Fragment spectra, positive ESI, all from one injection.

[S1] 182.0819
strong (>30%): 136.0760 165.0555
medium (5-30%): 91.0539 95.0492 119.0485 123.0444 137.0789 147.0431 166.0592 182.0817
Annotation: C9H11NO3, seen as [M+H]+. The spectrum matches Tyrosine, O=C(O)C(N)Cc1ccc(O)cc1 (MSI level 2). Compound class: Carboxylic acids and derivatives. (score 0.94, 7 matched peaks). RT = 33 s.
Fragment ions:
  182.0817 precursor
  165.0555 C9H9O3+ (loss of NH3)
  147.0431 C9H7O2+ (loss of H2O + NH3)
  136.0760 C8H10NO+ (loss of CH2O2)
  123.0444 C7H7O2+ (loss of C2H5NO)
  119.0485 C8H7O+ (loss of CH5NO2)
  95.0492 C6H7O+ (loss of C3H5NO2)
  91.0539 C7H7+ (loss of C2H5NO3)

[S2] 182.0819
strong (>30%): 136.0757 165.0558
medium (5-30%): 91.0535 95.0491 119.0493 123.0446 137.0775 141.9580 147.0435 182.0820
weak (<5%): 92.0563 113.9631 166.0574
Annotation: Ion formula C9H12NO3+; adduct and structure open. Likely class: Carboxylic acids and derivatives. May be an in-source fragment. RT = 34 s.
Fragment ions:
  182.0820 precursor
  165.0558 C9H9O3+ (loss of NH3)
  147.0435 C9H7O2+ (loss of H2O + NH3)
  136.0757 C8H10NO+ (loss of CH2O2)
  123.0446 C7H7O2+ (loss of C2H5NO)
  119.0493 C8H7O+ (loss of CH5NO2)
  95.0491 C6H7O+ (loss of C3H5NO2)
  91.0535 C7H7+ (loss of C2H5NO3)

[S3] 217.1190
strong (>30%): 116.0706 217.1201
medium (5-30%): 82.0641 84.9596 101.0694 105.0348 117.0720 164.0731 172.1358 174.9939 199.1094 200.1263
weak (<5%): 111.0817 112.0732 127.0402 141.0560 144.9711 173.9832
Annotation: Ion C9H17N2O4+, likely [M+H]+ of C9H16N2O4; structure open. Likely class: Carboxylic acids and derivatives. RT = 37 s.
Fragment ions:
  217.1201 precursor
  199.1094 C9H15N2O3+ (loss of H2O)
  141.0560 C7H9O3+ (loss of C2H8N2O)
  127.0402 C6H7O3+ (loss of C3H10N2O)
  116.0706 C5H10NO2+
  111.0817 C7H11O+
  105.0348 C7H5O+
  82.0641 C5H8N+

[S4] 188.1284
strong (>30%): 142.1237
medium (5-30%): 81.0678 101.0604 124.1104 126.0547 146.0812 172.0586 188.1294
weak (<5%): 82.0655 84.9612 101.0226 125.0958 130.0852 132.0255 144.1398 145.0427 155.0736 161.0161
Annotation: Ion C9H18NO3+, likely [M+H]+ of C9H17NO3; structure open. Likely class: Carboxylic acids and derivatives. RT = 41 s.
Fragment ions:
  188.1294 precursor
  146.0812 C6H12NO3+ (loss of C3H6)
  142.1237 C8H16NO+ (loss of CH2O2)
  126.0547 C6H8NO2+ (loss of C3H10O)
  125.0958 C8H13O+ (loss of CH5NO2)
  101.0604 C5H9O2+ (loss of C4H9NO)
  101.0226 C4H5O3+ (loss of C5H13N)
  82.0655 C5H8N+

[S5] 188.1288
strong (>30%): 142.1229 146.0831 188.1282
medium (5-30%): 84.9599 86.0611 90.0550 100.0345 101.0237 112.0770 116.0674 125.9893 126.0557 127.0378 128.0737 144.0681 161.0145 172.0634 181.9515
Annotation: Ion C9H18NO3+, likely [M+H]+ of C9H17NO3; structure open. Likely class: Carboxylic acids and derivatives. RT = 44 s.
Fragment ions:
  188.1282 precursor
  142.1229 C8H16NO+ (loss of CH2O2)
  126.0557 C6H8NO2+ (loss of C3H10O)
  112.0770 C6H10NO+ (loss of C3H8O2)
  101.0237 C4H5O3+ (loss of C5H13N)
  90.0550 C3H8NO2+ (loss of C6H10O)
  86.0611 C4H8NO+

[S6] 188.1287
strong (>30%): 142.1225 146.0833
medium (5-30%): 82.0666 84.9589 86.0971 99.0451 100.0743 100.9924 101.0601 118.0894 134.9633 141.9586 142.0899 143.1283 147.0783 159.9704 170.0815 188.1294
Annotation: Ion C9H18NO3+, likely [M+H]+ of C9H17NO3; structure open. Likely class: Carboxylic acids and derivatives. RT = 50 s.
Fragment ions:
  188.1294 precursor
  142.1225 C8H16NO+ (loss of CH2O2)
  101.0601 C5H9O2+ (loss of C4H9NO)
  99.0451 C5H7O2+ (loss of C4H11NO)
  86.0971 C5H12N+

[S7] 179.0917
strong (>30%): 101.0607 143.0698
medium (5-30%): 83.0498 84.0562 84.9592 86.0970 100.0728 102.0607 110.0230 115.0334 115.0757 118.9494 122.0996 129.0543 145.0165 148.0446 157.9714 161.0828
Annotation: Ion C7H15O5+, likely [M+H]+ of C7H14O5; structure open. RT = 50 s.
Candidates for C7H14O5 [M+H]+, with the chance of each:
  beta-Digitalopyranose, COC1C(O)C(C)OC(O)C1O 10%
  Digitalose, COC(C(O)C=O)C(O)C(C)O 9%
  2-(hydroxymethyl)-4-methoxyoxane-3,5-diol, COC1C(O)COC(CO)C1O 4%
  none of these 77%
Fragment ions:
  143.0698 C7H11O3+ (loss of 2 H2O)
  129.0543 C6H9O3+ (loss of CH6O2)
  115.0757 C6H11O2+ (loss of CH2O2 + H2O)
  101.0607 C5H9O2+ (loss of C2H6O3)
  83.0498 C5H7O+ (loss of C2H8O4)

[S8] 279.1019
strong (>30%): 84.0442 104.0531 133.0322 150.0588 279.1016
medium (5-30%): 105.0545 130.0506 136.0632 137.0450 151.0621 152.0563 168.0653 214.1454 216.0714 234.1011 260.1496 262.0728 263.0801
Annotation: Formula C10H18N2O5S, ion [M+H]+. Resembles gamma-Glutamylmethionine (CSCCC(N=C(O)CCC(N)C(=O)O)C(=O)O) but not peak for peak; possibly an isomer. (Organic acids and derivatives / Carboxylic acids and derivatives). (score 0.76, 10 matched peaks). RT = 53 s.
Fragment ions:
  279.1016 precursor
  262.0728 C10H16NO5S+ (loss of NH3)
  168.0653 C8H10NO3+
  150.0588 C5H12NO2S+
  133.0322 C5H9O2S+
  130.0506 C5H8NO3+
  104.0531 C4H10NS+
  84.0442 C4H6NO+

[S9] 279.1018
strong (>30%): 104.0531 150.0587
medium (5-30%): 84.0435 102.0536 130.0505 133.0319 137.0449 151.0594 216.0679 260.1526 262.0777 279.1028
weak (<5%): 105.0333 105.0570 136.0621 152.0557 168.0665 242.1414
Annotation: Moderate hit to gamma-Glutamylmethionine, CSCCC(N=C(O)CCC(N)C(=O)O)C(=O)O; C10H18N2O5S as [M+H]+. The formula is firmer than the structure. (Carboxylic acids and derivatives). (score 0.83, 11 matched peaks). RT = 54 s.
Fragment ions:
  279.1028 precursor
  216.0679 C9H14NO3S+ (loss of CH5NO2)
  168.0665 C8H10NO3+
  150.0587 C5H12NO2S+
  133.0319 C5H9O2S+
  130.0505 C5H8NO3+
  104.0531 C4H10NS+
  84.0435 C4H6NO+

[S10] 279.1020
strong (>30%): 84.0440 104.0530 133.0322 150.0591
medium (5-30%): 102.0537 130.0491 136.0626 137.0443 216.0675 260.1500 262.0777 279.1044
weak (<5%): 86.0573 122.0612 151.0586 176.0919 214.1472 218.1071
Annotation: Tentative: gamma-Glutamylmethionine (C10H18N2O5S, [M+H]+), CSCCC(N=C(O)CCC(N)C(=O)O)C(=O)O, or a close isomer. Compound class: Organic acids and derivatives / Carboxylic acids and derivatives. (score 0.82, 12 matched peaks). RT = 55 s.
Fragment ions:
  279.1044 precursor
  216.0675 C9H14NO3S+ (loss of CH5NO2)
  150.0591 C5H12NO2S+
  133.0322 C5H9O2S+
  130.0491 C5H8NO3+
  122.0612 C7H8NO+
  104.0530 C4H10NS+
  84.0440 C4H6NO+

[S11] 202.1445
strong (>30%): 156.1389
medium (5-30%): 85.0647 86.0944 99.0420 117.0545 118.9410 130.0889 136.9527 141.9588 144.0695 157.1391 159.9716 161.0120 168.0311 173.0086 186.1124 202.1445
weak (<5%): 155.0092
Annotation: Ion C10H20NO3+, likely [M+H]+ of C10H19NO3; structure open. Likely class: Carboxylic acids and derivatives. RT = 56 s.
Fragment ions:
  202.1445 precursor
  186.1124 C9H16NO3+ (loss of CH4)
  156.1389 C9H18NO+ (loss of CH2O2)
  117.0545 C5H9O3+ (loss of C5H11N)
  85.0647 C5H9O+

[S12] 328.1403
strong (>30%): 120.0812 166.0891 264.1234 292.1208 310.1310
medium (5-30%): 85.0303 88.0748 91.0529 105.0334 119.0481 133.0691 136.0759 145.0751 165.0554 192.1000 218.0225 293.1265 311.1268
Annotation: Ion C15H22NO7+, likely [M+H]+ of C15H21NO7; structure open. Likely class: Carboxylic acids and derivatives. RT = 68 s.
Candidates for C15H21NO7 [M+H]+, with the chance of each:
  NC(Cc1ccccc1)C(=O)OCC(O)C(O)C(O)C(O)C=O 6%
  O=CC(NC(Cc1ccccc1)C(=O)O)C(O)C(O)C(O)CO 4%
  none of these 90%
Fragment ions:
  310.1310 C15H20NO6+ (loss of H2O)
  264.1234 C14H18NO4+ (loss of CH2O2 + H2O)
  165.0554 C9H9O3+
  136.0759 C8H10NO+
  120.0812 C8H10N+
  119.0481 C8H7O+
  105.0334 C7H5O+
  88.0748 C4H10NO+

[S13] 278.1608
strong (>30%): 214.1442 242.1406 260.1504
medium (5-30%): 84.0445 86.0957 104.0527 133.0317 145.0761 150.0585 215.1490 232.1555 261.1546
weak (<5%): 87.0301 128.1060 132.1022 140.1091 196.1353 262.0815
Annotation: Ion C12H24NO6+, likely [M+H]+ of C12H23NO6; structure open. RT = 75 s.
Fragment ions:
  260.1504 C12H22NO5+ (loss of H2O)
  242.1406 C12H20NO4+ (loss of 2 H2O)
  232.1555 C11H22NO4+ (loss of CH2O2)
  214.1442 C11H20NO3+ (loss of CH2O2 + H2O)
  128.1060 C7H14NO+
  86.0957 C5H12N+
  84.0445 C4H6NO+

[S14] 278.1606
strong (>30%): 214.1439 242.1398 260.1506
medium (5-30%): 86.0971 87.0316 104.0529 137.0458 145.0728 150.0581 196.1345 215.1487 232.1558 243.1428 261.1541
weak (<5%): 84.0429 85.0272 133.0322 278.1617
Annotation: Ion C12H24NO6+, likely [M+H]+ of C12H23NO6; structure open. RT = 76 s.
Fragment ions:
  278.1617 precursor
  260.1506 C12H22NO5+ (loss of H2O)
  242.1398 C12H20NO4+ (loss of 2 H2O)
  232.1558 C11H22NO4+ (loss of CH2O2)
  214.1439 C11H20NO3+ (loss of CH2O2 + H2O)
  196.1345 C11H18NO2+ (loss of CH6O4)
  137.0458 C4H9O5+
  86.0971 C5H12N+

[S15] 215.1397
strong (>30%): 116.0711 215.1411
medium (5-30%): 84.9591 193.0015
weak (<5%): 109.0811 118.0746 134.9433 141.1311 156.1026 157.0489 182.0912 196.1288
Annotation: Ion C10H19N2O3+, likely [M+H]+ of C10H18N2O3; structure open. Likely class: Carboxylic acids and derivatives. RT = 82 s.
Fragment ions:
  215.1411 precursor
  116.0711 C5H10NO2+ (loss of C5H9NO)

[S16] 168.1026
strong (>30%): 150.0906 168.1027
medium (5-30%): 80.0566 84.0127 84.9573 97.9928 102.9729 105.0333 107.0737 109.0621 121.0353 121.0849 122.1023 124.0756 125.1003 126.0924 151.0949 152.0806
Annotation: Ion C9H14NO2+, likely [M+H]+ of C9H13NO2; structure open. RT = 83 s.
Fragment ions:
  168.1027 precursor
  150.0906 C9H12NO+ (loss of H2O)
  126.0924 C7H12NO+ (loss of C2H2O)
  124.0756 C7H10NO+ (loss of C2H4O)
  107.0737 C7H9N+•
  105.0333 C7H5O+ (loss of C2H9NO)

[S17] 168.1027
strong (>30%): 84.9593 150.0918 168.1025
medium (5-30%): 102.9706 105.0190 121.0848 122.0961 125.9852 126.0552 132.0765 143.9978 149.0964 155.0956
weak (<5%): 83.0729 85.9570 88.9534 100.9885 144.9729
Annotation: Ion C9H14NO2+, likely [M+H]+ of C9H13NO2; structure open. RT = 85 s.
Fragment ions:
  168.1025 precursor
  150.0918 C9H12NO+ (loss of H2O)
  126.0552 C6H8NO2+ (loss of C3H6)
  122.0961 C8H12N+ (loss of CH2O2)

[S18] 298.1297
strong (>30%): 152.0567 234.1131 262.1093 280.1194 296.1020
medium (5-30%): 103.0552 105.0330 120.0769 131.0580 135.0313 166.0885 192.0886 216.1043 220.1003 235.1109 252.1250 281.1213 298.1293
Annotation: Ion C14H20NO6+, likely [M+H]+ of C14H19NO6; structure open. Likely class: Carboxylic acids and derivatives. RT = 87 s.
Candidates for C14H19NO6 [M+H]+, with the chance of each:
  O=C(O)C(Cc1ccccc1)NCC1(O)OCC(O)C1O 22%
  O=C(O)C(Cc1ccccc1)NCC(=O)C(O)C(O)CO 10%
  none of these 68%
Fragment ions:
  298.1293 precursor
  280.1194 C14H18NO5+ (loss of H2O)
  262.1093 C14H16NO4+ (loss of 2 H2O)
  252.1250 C13H18NO4+ (loss of CH2O2)
  234.1131 C13H16NO3+ (loss of CH2O2 + H2O)
  152.0567 C4H10NO5+
  135.0313 C7H5NO2+•
  105.0330 C7H5O+
  103.0552 C8H7+

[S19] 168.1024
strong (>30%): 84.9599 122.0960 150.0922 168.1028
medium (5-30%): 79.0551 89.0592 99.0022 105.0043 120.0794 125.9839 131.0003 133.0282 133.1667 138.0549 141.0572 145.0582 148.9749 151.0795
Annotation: Ion C9H14NO2+, likely [M+H]+ of C9H13NO2; structure open. RT = 89 s.
Candidates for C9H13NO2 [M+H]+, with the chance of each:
  Metaraminol, CC(N)C(O)c1cccc(O)c1 16%
  none of these 84%
Fragment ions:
  168.1028 precursor
  150.0922 C9H12NO+ (loss of H2O)
  138.0549 C7H8NO2+ (loss of C2H6)
  122.0960 C8H12N+ (loss of CH2O2)
  79.0551 C6H7+ (loss of C3H7NO2)

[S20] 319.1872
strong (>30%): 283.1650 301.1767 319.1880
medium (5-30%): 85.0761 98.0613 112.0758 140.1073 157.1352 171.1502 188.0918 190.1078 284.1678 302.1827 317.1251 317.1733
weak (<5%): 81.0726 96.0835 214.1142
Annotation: Ion C14H27N2O6+; neutral C14H26N2O6, RDBE 3; structure open. RT = 92 s.
Fragment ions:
  319.1880 precursor
  301.1767 C14H25N2O5+ (loss of H2O)
  283.1650 C14H23N2O4+ (loss of 2 H2O)
  190.1078 C8H16NO4+
  188.0918 C8H14NO4+
  171.1502 C9H19N2O+
  140.1073 C8H14NO+
  112.0758 C6H10NO+
  98.0613 C5H8NO+
  85.0761 C4H9N2+

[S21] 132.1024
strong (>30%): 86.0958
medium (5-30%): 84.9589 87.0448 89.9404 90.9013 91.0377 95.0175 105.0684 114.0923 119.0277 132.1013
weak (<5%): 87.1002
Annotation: Ion C6H14NO2+, likely [M+H]+ of C6H13NO2; structure open. Likely class: Carboxylic acids and derivatives. RT = 94 s.
Candidates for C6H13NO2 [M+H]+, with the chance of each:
  Isoleucine, CCC(C)C(N)C(=O)O 16%
  none of these 84%
Fragment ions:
  132.1013 precursor
  114.0923 C6H12NO+ (loss of H2O)
  87.0448 C4H7O2+ (loss of C2H7N)
  86.0958 C5H12N+ (loss of CH2O2)

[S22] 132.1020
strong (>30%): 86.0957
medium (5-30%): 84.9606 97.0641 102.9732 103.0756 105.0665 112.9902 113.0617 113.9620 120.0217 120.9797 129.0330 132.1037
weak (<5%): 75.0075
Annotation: Ion C6H14NO2+, likely [M+H]+ of C6H13NO2; structure open. Likely class: Carboxylic acids and derivatives. RT = 97 s.
Candidates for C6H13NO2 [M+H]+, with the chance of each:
  Leucine, CC(C)CC(N)C(=O)O 47%
  Isoleucine, CCC(C)C(N)C(=O)O 7%
  none of these 46%
Fragment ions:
  103.0756 C5H11O2+ (loss of CH3N)
  97.0641 C6H9O+ (loss of H2O + NH3)
  86.0957 C5H12N+ (loss of CH2O2)

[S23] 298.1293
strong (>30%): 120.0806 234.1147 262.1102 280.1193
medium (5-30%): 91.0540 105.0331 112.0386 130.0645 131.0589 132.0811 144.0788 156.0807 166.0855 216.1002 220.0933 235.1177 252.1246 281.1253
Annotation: Ion C14H20NO6+, likely [M+H]+ of C14H19NO6; structure open. Likely class: Carboxylic acids and derivatives. RT = 100 s.
Candidates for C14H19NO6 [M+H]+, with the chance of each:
  O=C(O)C(Cc1ccccc1)NCC1(O)OCC(O)C1O 24%
  O=C(O)C(Cc1ccccc1)NCC(=O)C(O)C(O)CO 19%
  none of these 57%
Fragment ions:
  280.1193 C14H18NO5+ (loss of H2O)
  252.1246 C13H18NO4+ (loss of CH2O2)
  166.0855 C9H12NO2+
  156.0807 C11H10N+
  132.0811 C9H10N+
  130.0645 C9H8N+
  120.0806 C8H10N+
  112.0386 C5H6NO2+
  105.0331 C7H5O+
  91.0540 C7H7+

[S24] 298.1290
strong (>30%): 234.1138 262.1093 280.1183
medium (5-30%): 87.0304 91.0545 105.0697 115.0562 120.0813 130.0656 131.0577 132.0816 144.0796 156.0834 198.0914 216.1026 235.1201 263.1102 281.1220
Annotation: Ion C14H20NO6+, likely [M+H]+ of C14H19NO6; structure open. Likely class: Carboxylic acids and derivatives. RT = 101 s.
Candidates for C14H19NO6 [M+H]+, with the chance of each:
  O=C(O)C(Cc1ccccc1)NCC1(O)OCC(O)C1O 24%
  O=C(O)C(Cc1ccccc1)NCC(=O)C(O)C(O)CO 19%
  none of these 57%
Fragment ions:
  280.1183 C14H18NO5+ (loss of H2O)
  262.1093 C14H16NO4+ (loss of 2 H2O)
  234.1138 C13H16NO3+ (loss of CH2O2 + H2O)
  216.1026 C13H14NO2+ (loss of CH6O4)
  198.0914 C13H12NO+
  132.0816 C9H10N+
  130.0656 C9H8N+
  120.0813 C8H10N+
  105.0697 C8H9+
  91.0545 C7H7+

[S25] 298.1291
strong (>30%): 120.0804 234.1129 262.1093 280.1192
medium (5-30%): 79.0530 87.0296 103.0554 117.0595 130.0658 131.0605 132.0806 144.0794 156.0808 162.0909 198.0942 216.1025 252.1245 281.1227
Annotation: Ion C14H20NO6+, likely [M+H]+ of C14H19NO6; structure open. Likely class: Carboxylic acids and derivatives. RT = 102 s.
Candidates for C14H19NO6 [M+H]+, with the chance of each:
  O=C(O)C(Cc1ccccc1)NCC1(O)OCC(O)C1O 24%
  O=C(O)C(Cc1ccccc1)NCC(=O)C(O)C(O)CO 19%
  none of these 57%
Fragment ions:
  280.1192 C14H18NO5+ (loss of H2O)
  262.1093 C14H16NO4+ (loss of 2 H2O)
  252.1245 C13H18NO4+ (loss of CH2O2)
  234.1129 C13H16NO3+ (loss of CH2O2 + H2O)
  216.1025 C13H14NO2+ (loss of CH6O4)
  162.0909 C10H12NO+
  156.0808 C11H10N+
  132.0806 C9H10N+
  130.0658 C9H8N+
  120.0804 C8H10N+
  103.0554 C8H7+
  79.0530 C6H7+

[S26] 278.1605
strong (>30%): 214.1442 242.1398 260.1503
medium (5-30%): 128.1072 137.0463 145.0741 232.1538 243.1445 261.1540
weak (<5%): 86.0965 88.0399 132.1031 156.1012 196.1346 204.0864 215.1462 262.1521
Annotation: Ion C12H24NO6+, likely [M+H]+ of C12H23NO6; structure open. RT = 107 s.
Fragment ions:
  260.1503 C12H22NO5+ (loss of H2O)
  242.1398 C12H20NO4+ (loss of 2 H2O)
  232.1538 C11H22NO4+ (loss of CH2O2)
  214.1442 C11H20NO3+ (loss of CH2O2 + H2O)
  196.1346 C11H18NO2+ (loss of CH6O4)
  156.1012 C8H14NO2+
  128.1072 C7H14NO+
  86.0965 C5H12N+

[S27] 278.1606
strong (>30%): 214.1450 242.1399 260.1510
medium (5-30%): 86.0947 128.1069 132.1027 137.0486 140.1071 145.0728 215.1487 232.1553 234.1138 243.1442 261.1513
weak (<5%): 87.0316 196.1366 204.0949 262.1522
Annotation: Ion C12H24NO6+, likely [M+H]+ of C12H23NO6; structure open. RT = 107 s.
Fragment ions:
  260.1510 C12H22NO5+ (loss of H2O)
  242.1399 C12H20NO4+ (loss of 2 H2O)
  232.1553 C11H22NO4+ (loss of CH2O2)
  214.1450 C11H20NO3+ (loss of CH2O2 + H2O)
  140.1071 C8H14NO+
  132.1027 C6H14NO2+
  128.1069 C7H14NO+

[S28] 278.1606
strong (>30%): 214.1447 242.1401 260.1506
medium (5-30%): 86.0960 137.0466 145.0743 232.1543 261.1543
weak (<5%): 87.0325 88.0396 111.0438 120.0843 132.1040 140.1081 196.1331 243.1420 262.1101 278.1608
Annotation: Ion C12H24NO6+, likely [M+H]+ of C12H23NO6; structure open. RT = 109 s.
Fragment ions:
  278.1608 precursor
  260.1506 C12H22NO5+ (loss of H2O)
  242.1401 C12H20NO4+ (loss of 2 H2O)
  232.1543 C11H22NO4+ (loss of CH2O2)
  214.1447 C11H20NO3+ (loss of CH2O2 + H2O)
  140.1081 C8H14NO+
  111.0438 C6H7O2+
  86.0960 C5H12N+

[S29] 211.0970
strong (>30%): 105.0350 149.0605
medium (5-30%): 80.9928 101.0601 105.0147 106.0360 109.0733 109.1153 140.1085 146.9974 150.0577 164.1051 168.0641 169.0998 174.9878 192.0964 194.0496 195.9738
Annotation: Ion C11H15O4+, likely [M+H]+ of C11H14O4; structure open. Likely class: Benzene and substituted derivatives. RT = 122 s.
Candidates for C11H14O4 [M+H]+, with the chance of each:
  2-(2-Hydroxyethoxy)ethyl benzoate, O=C(OCCOCCO)c1ccccc1 48%
  none of these 52%
Fragment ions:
  149.0605 C9H9O2+ (loss of C2H6O2)
  101.0601 C5H9O2+

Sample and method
Sample origin: Homo sapiens
Mass spectrometer: maXis
Study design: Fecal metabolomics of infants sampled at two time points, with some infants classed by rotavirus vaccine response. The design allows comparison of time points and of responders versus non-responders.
Run details: material: stool; recent antibiotic use: <1 week; clinical group: rotavirus vaccine responder; extract: ethanol extraction
Dataset: CMI - UVA Fecal Metabolomics 10.11.2018
